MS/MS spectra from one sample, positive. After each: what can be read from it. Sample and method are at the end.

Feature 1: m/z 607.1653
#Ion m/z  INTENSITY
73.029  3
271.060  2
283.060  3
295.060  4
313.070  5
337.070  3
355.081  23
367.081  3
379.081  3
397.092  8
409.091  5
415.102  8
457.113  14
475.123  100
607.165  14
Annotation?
Level 3: related to the [M+H]+ ion of a known compound, O=c1c(-c2ccc(O)cc2)coc2c(C3OC(CO)C(O)C(OC4OCC(O)C(O)C4O)C3O)c(O)cc(O)c12, with +C2H2O (+42.0106 Da). (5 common, 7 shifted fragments) That gives C28H30O15 ([M+H]+). The formula is firmer than the structure. Elutes at 4.5 min.
Peaks: 73.029 = C3H5O2+; 271.060 = C15H11O5+; 283.060 = C16H11O5+; 295.060 = C17H11O5+; 313.070 = C17H13O6+; 337.070 = C19H13O6+; 355.081 = C19H15O7+; 367.081 = C20H15O7+; 379.081 = C21H15O7+; 397.092 = C21H17O8+; 409.091 = C22H17O8+ (loss of C6H14O7); 415.102 = C21H19O9+ (loss of C7H12O6); 457.113 = C23H21O10+ (loss of C5H10O5); 475.123 = C23H23O11+ (loss of C5H8O4); 607.165 = C28H31O15+ precursor

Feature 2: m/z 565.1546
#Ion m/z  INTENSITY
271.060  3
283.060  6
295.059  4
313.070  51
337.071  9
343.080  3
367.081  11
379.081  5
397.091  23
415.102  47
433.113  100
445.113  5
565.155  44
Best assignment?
Ion C26H29O14+, likely [M+H]+ of C26H28O14; structure open. Elutes at 4.5 min.
Peaks: 283.060 = C16H11O5+; 313.070 = C17H13O6+; 337.071 = C19H13O6+; 367.081 = C20H15O7+ (loss of C6H14O7); 397.091 = C21H17O8+ (loss of C5H12O6); 415.102 = C21H19O9+ (loss of C5H10O5); 433.113 = C21H21O10+ (loss of C5H8O4); 445.113 = C22H21O10+ (loss of C4H8O4); 565.155 = C26H29O14+ precursor
Candidates for C26H28O14 [M+H]+, with the chance of each: O=c1cc(-c2ccc(O)cc2)oc2c(C3OC(CO)C(O)C(O)C3OC3OCC(O)C(O)C3O)c(O)cc(O)c12 34%; Isovitexin 2''-O-arabinoside, O=c1cc(-c2ccc(O)cc2)oc2cc(O)c(C3OC(CO)C(O)C(O)C3OC3OCC(O)C(O)C3O)c(O)c12 13%; other 53%

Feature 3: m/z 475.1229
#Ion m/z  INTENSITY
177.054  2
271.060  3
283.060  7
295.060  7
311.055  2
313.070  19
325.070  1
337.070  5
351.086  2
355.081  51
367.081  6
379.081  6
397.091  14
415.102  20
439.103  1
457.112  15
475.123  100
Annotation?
Composition C23H23O11+; not identified further. Likely class: Flavonoids. May be an in-source fragment. Elutes at 4.5 min.
Peaks: 271.060 = C15H11O5+; 283.060 = C16H11O5+ (loss of C7H12O6); 295.060 = C17H11O5+ (loss of C6H12O6); 311.055 = C17H11O6+ (loss of C6H12O5); 313.070 = C17H13O6+ (loss of C6H10O5); 337.070 = C19H13O6+ (loss of C4H10O5); 351.086 = C20H15O6+ (loss of C3H8O5); 355.081 = C19H15O7+ (loss of C4H8O4); 367.081 = C20H15O7+ (loss of C3H8O4); 379.081 = C21H15O7+ (loss of C2H8O4); 397.091 = C21H17O8+ (loss of C2H6O3); 415.102 = C21H19O9+ (loss of C2H4O2); 457.112 = C23H21O10+ (loss of H2O); 475.123 = C23H23O11+ precursor

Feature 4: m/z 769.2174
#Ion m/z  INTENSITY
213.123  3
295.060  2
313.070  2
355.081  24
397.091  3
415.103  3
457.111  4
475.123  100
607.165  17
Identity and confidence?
Ion C34H41O20+, likely [M+H]+ of C34H40O20; structure open. Likely class: Flavonoids. Elutes at 4.5 min.
Peaks: 355.081 = C19H15O7+; 475.123 = C23H23O11+; 607.165 = C28H31O15+ (loss of C6H10O5)

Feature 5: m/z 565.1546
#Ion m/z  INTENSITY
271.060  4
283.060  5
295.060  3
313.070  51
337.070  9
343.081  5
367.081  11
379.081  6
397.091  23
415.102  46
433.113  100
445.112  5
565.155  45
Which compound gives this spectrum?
Ion C26H29O14+, likely [M+H]+ of C26H28O14; structure open. Elutes at 4.5 min.
Peaks: 283.060 = C16H11O5+; 313.070 = C17H13O6+; 337.070 = C19H13O6+; 343.081 = C18H15O7+; 367.081 = C20H15O7+ (loss of C6H14O7); 397.091 = C21H17O8+ (loss of C5H12O6); 415.102 = C21H19O9+ (loss of C5H10O5); 433.113 = C21H21O10+ (loss of C5H8O4); 445.112 = C22H21O10+ (loss of C4H8O4); 565.155 = C26H29O14+ precursor
Candidates for C26H28O14 [M+H]+, with the chance of each: O=c1cc(-c2ccc(O)cc2)oc2c(C3OC(CO)C(O)C(O)C3OC3OCC(O)C(O)C3O)c(O)cc(O)c12 34%; Isovitexin 2''-O-arabinoside, O=c1cc(-c2ccc(O)cc2)oc2cc(O)c(C3OC(CO)C(O)C(O)C3OC3OCC(O)C(O)C3O)c(O)c12 13%; other 53%

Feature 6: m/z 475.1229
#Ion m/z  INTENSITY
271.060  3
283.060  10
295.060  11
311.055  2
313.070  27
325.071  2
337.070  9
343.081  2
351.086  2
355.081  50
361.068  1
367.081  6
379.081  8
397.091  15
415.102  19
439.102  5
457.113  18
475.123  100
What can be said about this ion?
Composition C23H23O11+; not identified further. Likely class: Flavonoids. May be an in-source fragment. Elutes at 4.5 min.
Peaks: 271.060 = C15H11O5+; 283.060 = C16H11O5+ (loss of C7H12O6); 295.060 = C17H11O5+ (loss of C6H12O6); 311.055 = C17H11O6+ (loss of C6H12O5); 313.070 = C17H13O6+ (loss of C6H10O5); 337.070 = C19H13O6+ (loss of C4H10O5); 351.086 = C20H15O6+ (loss of C3H8O5); 355.081 = C19H15O7+ (loss of C4H8O4); 367.081 = C20H15O7+ (loss of C3H8O4); 379.081 = C21H15O7+ (loss of C2H8O4); 397.091 = C21H17O8+ (loss of C2H6O3); 415.102 = C21H19O9+ (loss of C2H4O2); 439.102 = C23H19O9+ (loss of 2 H2O); 457.113 = C23H21O10+ (loss of H2O); 475.123 = C23H23O11+ precursor

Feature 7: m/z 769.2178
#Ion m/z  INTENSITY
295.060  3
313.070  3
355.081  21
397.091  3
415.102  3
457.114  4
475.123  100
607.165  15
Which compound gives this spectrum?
Ion C34H41O20+, likely [M+H]+ of C34H40O20; structure open. Likely class: Flavonoids. Elutes at 4.5 min.
Peaks: 355.081 = C19H15O7+; 475.123 = C23H23O11+; 607.165 = C28H31O15+ (loss of C6H10O5)

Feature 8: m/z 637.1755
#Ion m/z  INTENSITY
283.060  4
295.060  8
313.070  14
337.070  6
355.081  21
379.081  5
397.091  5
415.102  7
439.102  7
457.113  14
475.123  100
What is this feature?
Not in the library, but it fragments like Meloside A (O=c1cc(-c2ccc(O)cc2)oc2cc(O)c(C3OC(CO)C(O)C(O)C3OC3OC(CO)C(O)C(O)C3O)c(O)c12) offset by +42.0106 = +C2H2O. 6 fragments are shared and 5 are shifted. So [M+H]+ of C29H32O16. The link is tentative. Elutes at 4.5 min.
Peaks: 283.060 = C16H11O5+; 295.060 = C17H11O5+; 313.070 = C17H13O6+; 337.070 = C19H13O6+; 355.081 = C19H15O7+; 379.081 = C21H15O7+; 397.091 = C21H17O8+; 415.102 = C21H19O9+; 439.102 = C23H19O9+ (loss of C6H14O7); 457.113 = C23H21O10+ (loss of C6H12O6); 475.123 = C23H23O11+ (loss of C6H10O5)

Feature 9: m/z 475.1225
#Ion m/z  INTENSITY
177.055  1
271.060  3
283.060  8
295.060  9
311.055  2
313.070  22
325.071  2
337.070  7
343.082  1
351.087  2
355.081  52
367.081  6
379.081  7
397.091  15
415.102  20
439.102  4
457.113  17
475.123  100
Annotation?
Composition C23H23O11+; not identified further. Likely class: Flavonoids. May be an in-source fragment. Elutes at 4.5 min.
Peaks: 271.060 = C15H11O5+; 283.060 = C16H11O5+ (loss of C7H12O6); 295.060 = C17H11O5+ (loss of C6H12O6); 311.055 = C17H11O6+ (loss of C6H12O5); 313.070 = C17H13O6+ (loss of C6H10O5); 337.070 = C19H13O6+ (loss of C4H10O5); 355.081 = C19H15O7+ (loss of C4H8O4); 367.081 = C20H15O7+ (loss of C3H8O4); 379.081 = C21H15O7+ (loss of C2H8O4); 397.091 = C21H17O8+ (loss of C2H6O3); 415.102 = C21H19O9+ (loss of C2H4O2); 439.102 = C23H19O9+ (loss of 2 H2O); 457.113 = C23H21O10+ (loss of H2O); 475.123 = C23H23O11+ precursor

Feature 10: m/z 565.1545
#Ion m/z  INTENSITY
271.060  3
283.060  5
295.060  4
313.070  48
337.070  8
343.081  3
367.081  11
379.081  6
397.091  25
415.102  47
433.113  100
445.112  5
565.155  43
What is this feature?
Ion C26H29O14+, likely [M+H]+ of C26H28O14; structure open. Elutes at 4.5 min.
Peaks: 283.060 = C16H11O5+; 313.070 = C17H13O6+; 337.070 = C19H13O6+; 367.081 = C20H15O7+ (loss of C6H14O7); 397.091 = C21H17O8+ (loss of C5H12O6); 415.102 = C21H19O9+ (loss of C5H10O5); 433.113 = C21H21O10+ (loss of C5H8O4); 445.112 = C22H21O10+ (loss of C4H8O4); 565.155 = C26H29O14+ precursor
Candidates for C26H28O14 [M+H]+, with the chance of each: O=c1cc(-c2ccc(O)cc2)oc2c(C3OC(CO)C(O)C(O)C3OC3OCC(O)C(O)C3O)c(O)cc(O)c12 34%; Isovitexin 2''-O-arabinoside, O=c1cc(-c2ccc(O)cc2)oc2cc(O)c(C3OC(CO)C(O)C(O)C3OC3OCC(O)C(O)C3O)c(O)c12 13%; other 53%

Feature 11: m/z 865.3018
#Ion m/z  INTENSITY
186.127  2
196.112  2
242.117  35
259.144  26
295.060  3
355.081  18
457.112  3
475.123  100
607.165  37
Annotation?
Unassigned. Elutes at 4.5 min.

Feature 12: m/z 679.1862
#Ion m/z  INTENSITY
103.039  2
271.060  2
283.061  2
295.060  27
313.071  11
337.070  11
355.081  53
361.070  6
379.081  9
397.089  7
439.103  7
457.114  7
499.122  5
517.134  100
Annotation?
Ion C31H35O17+, likely [M+H]+ of C31H34O17; structure open. Likely class: Flavonoids. Elutes at 4.5 min.
Peaks: 295.060 = C17H11O5+; 313.071 = C17H13O6+; 337.070 = C19H13O6+; 355.081 = C19H15O7+; 361.070 = C21H13O6+; 379.081 = C21H15O7+; 439.103 = C23H19O9+; 457.114 = C23H21O10+; 499.122 = C25H23O11+ (loss of C6H12O6); 517.134 = C25H25O12+ (loss of C6H10O5)

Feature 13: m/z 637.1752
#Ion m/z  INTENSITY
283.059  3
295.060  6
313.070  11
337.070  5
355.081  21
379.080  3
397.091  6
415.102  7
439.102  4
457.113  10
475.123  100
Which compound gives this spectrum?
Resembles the [M+H]+ spectrum of Meloside A (O=c1cc(-c2ccc(O)cc2)oc2cc(O)c(C3OC(CO)C(O)C(O)C3OC3OC(CO)C(O)C(O)C3O)c(O)c12, m/z 595.1657); the precursor differs by +C2H2O. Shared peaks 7, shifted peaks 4. Ion C29H33O16+, neutral C29H32O16. Treat the relationship as a lead only. Elutes at 4.5 min.
Peaks: 295.060 = C17H11O5+; 313.070 = C17H13O6+; 337.070 = C19H13O6+; 355.081 = C19H15O7+; 379.080 = C21H15O7+; 397.091 = C21H17O8+; 415.102 = C21H19O9+; 439.102 = C23H19O9+ (loss of C6H14O7); 457.113 = C23H21O10+ (loss of C6H12O6); 475.123 = C23H23O11+ (loss of C6H10O5)

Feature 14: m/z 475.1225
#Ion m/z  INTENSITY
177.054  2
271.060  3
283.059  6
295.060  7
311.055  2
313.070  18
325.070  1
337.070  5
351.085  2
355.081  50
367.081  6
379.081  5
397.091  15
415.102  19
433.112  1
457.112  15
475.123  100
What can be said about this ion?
Composition C23H23O11+; not identified further. Likely class: Flavonoids. May be an in-source fragment. Elutes at 4.6 min.
Peaks: 177.054 = C10H9O3+; 271.060 = C15H11O5+; 283.059 = C16H11O5+ (loss of C7H12O6); 295.060 = C17H11O5+ (loss of C6H12O6); 311.055 = C17H11O6+ (loss of C6H12O5); 313.070 = C17H13O6+ (loss of C6H10O5); 337.070 = C19H13O6+ (loss of C4H10O5); 355.081 = C19H15O7+ (loss of C4H8O4); 367.081 = C20H15O7+ (loss of C3H8O4); 379.081 = C21H15O7+ (loss of C2H8O4); 397.091 = C21H17O8+ (loss of C2H6O3); 415.102 = C21H19O9+ (loss of C2H4O2); 457.112 = C23H21O10+ (loss of H2O); 475.123 = C23H23O11+ precursor

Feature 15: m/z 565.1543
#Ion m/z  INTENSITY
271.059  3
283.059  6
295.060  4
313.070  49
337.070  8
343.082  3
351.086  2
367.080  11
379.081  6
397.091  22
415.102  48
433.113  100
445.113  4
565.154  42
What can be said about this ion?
Ion C26H29O14+, likely [M+H]+ of C26H28O14; structure open. Elutes at 4.6 min.
Peaks: 283.059 = C16H11O5+; 295.060 = C17H11O5+; 313.070 = C17H13O6+; 337.070 = C19H13O6+; 367.080 = C20H15O7+ (loss of C6H14O7); 397.091 = C21H17O8+ (loss of C5H12O6); 415.102 = C21H19O9+ (loss of C5H10O5); 433.113 = C21H21O10+ (loss of C5H8O4); 445.113 = C22H21O10+ (loss of C4H8O4); 565.154 = C26H29O14+ precursor
Candidates for C26H28O14 [M+H]+, with the chance of each: O=c1cc(-c2ccc(O)cc2)oc2c(C3OC(CO)C(O)C(O)C3OC3OCC(O)C(O)C3O)c(O)cc(O)c12 34%; Isovitexin 2''-O-arabinoside, O=c1cc(-c2ccc(O)cc2)oc2cc(O)c(C3OC(CO)C(O)C(O)C3OC3OCC(O)C(O)C3O)c(O)c12 13%; other 53%

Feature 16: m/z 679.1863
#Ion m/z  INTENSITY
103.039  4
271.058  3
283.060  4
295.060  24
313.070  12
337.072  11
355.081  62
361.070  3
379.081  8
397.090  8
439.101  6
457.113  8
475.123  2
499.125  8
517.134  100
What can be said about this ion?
Ion C31H35O17+, likely [M+H]+ of C31H34O17; structure open. Likely class: Flavonoids. Elutes at 4.6 min.
Peaks: 283.060 = C16H11O5+; 295.060 = C17H11O5+; 313.070 = C17H13O6+; 337.072 = C19H13O6+; 355.081 = C19H15O7+; 379.081 = C21H15O7+; 439.101 = C23H19O9+; 457.113 = C23H21O10+; 499.125 = C25H23O11+ (loss of C6H12O6); 517.134 = C25H25O12+ (loss of C6H10O5)

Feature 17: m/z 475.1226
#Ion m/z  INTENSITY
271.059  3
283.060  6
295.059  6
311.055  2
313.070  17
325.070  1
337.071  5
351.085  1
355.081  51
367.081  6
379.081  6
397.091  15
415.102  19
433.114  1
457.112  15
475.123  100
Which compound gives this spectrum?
Composition C23H23O11+; not identified further. Likely class: Flavonoids. Elutes at 4.6 min.
Peaks: 271.059 = C15H11O5+; 283.060 = C16H11O5+ (loss of C7H12O6); 295.059 = C17H11O5+ (loss of C6H12O6); 311.055 = C17H11O6+ (loss of C6H12O5); 313.070 = C17H13O6+ (loss of C6H10O5); 337.071 = C19H13O6+ (loss of C4H10O5); 355.081 = C19H15O7+ (loss of C4H8O4); 367.081 = C20H15O7+ (loss of C3H8O4); 379.081 = C21H15O7+ (loss of C2H8O4); 397.091 = C21H17O8+ (loss of C2H6O3); 415.102 = C21H19O9+ (loss of C2H4O2); 457.112 = C23H21O10+ (loss of H2O); 475.123 = C23H23O11+ precursor

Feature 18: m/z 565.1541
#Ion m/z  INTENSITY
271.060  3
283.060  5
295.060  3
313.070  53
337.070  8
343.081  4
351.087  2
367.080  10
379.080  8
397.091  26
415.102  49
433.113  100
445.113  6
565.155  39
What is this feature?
Ion C26H29O14+, likely [M+H]+ of C26H28O14; structure open. Elutes at 4.6 min.
Peaks: 283.060 = C16H11O5+; 313.070 = C17H13O6+; 337.070 = C19H13O6+; 367.080 = C20H15O7+ (loss of C6H14O7); 397.091 = C21H17O8+ (loss of C5H12O6); 415.102 = C21H19O9+ (loss of C5H10O5); 433.113 = C21H21O10+ (loss of C5H8O4); 445.113 = C22H21O10+ (loss of C4H8O4); 565.155 = C26H29O14+ precursor
Candidates for C26H28O14 [M+H]+, with the chance of each: O=c1cc(-c2ccc(O)cc2)oc2c(C3OC(CO)C(O)C(O)C3OC3OCC(O)C(O)C3O)c(O)cc(O)c12 34%; Isovitexin 2''-O-arabinoside, O=c1cc(-c2ccc(O)cc2)oc2cc(O)c(C3OC(CO)C(O)C(O)C3OC3OCC(O)C(O)C3O)c(O)c12 13%; other 53%

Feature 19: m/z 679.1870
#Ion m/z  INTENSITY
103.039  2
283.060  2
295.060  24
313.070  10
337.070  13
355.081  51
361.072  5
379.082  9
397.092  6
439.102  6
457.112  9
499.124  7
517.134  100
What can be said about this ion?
Ion C31H35O17+, likely [M+H]+ of C31H34O17; structure open. Likely class: Flavonoids. Elutes at 4.6 min.
Peaks: 295.060 = C17H11O5+; 313.070 = C17H13O6+; 337.070 = C19H13O6+; 355.081 = C19H15O7+; 361.072 = C21H13O6+; 379.082 = C21H15O7+; 397.092 = C21H17O8+; 439.102 = C23H19O9+; 457.112 = C23H21O10+; 499.124 = C25H23O11+ (loss of C6H12O6); 517.134 = C25H25O12+ (loss of C6H10O5)

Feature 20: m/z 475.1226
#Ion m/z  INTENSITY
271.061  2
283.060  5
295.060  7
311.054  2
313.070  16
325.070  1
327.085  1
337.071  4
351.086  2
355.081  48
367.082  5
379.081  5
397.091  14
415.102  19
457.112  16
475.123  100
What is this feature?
Composition C23H23O11+; not identified further. Likely class: Flavonoids. May be an in-source fragment. Elutes at 4.6 min.
Peaks: 271.061 = C15H11O5+; 283.060 = C16H11O5+ (loss of C7H12O6); 295.060 = C17H11O5+ (loss of C6H12O6); 313.070 = C17H13O6+ (loss of C6H10O5); 337.071 = C19H13O6+ (loss of C4H10O5); 355.081 = C19H15O7+ (loss of C4H8O4); 367.082 = C20H15O7+ (loss of C3H8O4); 379.081 = C21H15O7+ (loss of C2H8O4); 397.091 = C21H17O8+ (loss of C2H6O3); 415.102 = C21H19O9+ (loss of C2H4O2); 457.112 = C23H21O10+ (loss of H2O); 475.123 = C23H23O11+ precursor

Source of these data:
Sample origin: Beta vulgaris
Mass spectrometer: Orbitrap Fusion
This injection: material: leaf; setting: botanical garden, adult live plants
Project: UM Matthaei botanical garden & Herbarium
